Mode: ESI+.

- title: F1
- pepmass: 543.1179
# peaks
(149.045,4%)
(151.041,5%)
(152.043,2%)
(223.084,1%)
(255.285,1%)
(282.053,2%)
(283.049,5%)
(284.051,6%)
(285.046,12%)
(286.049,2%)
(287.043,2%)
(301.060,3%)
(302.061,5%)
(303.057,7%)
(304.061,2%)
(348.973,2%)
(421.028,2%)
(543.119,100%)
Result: Unassigned. It comes off at 12.9 min.

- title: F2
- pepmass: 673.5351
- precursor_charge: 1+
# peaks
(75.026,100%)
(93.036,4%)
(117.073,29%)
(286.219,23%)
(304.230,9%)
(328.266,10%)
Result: Not annotated. It comes off at 12.7 min.

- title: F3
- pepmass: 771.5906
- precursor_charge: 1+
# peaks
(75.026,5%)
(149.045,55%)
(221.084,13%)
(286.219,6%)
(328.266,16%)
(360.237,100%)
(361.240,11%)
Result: Unassigned. It comes off at 13.2 min.

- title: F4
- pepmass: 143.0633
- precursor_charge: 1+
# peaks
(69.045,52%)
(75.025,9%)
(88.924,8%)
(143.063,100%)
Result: Likely formula C6H10N2S ([M+H]+, ion C6H11N2S+). It comes off at 13.9 min.

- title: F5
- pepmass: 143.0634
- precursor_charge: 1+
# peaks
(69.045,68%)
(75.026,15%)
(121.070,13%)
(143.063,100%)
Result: Fragment formulas: 75.026 C3H7S+, 69.045 C3H5N2+. Likely formula C6H10N2S ([M+H]+, ion C6H11N2S+). It comes off at 13.3 min.
Ranked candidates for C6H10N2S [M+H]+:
  2-pyrazol-1-ylpropane-2-thiol, CC(C)(S)n1cccn1: 0.10
  3-imidazol-1-ylpropane-1-thiol, SCCCn1ccnc1: 0.05
  1-imidazol-1-ylpropane-2-thiol, CC(S)Cn1ccnc1: 0.04
  something else: 0.81

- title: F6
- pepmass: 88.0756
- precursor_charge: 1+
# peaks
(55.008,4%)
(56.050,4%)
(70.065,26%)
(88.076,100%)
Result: Likely formula C4H9NO ([M+H]+, ion C4H10NO+). It comes off at 13.3 min.
Ranked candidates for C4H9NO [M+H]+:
  2-(1-Aziridinyl)ethanol, OCCN1CC1: 0.35
  1-(methylamino)prop-2-en-1-ol, C=CC(O)NC: 0.08
  2-ethylaziridin-2-ol, CCC1(O)CN1: 0.08
  something else: 0.49

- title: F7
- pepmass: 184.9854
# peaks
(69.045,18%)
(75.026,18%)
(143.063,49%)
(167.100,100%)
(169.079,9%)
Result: No annotation. It comes off at 12.9 min.

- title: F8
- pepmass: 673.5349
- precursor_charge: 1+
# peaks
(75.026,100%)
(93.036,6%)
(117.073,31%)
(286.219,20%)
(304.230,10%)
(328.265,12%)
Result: No annotation. It comes off at 12.0 min.

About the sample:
The study covers: Aspergillaceae sp., Meruliaceae sp.
Mass spectrometer: Q Exactive Plus
Material: unwetted wood shavings
Extract: 50/50 methanol/water
Data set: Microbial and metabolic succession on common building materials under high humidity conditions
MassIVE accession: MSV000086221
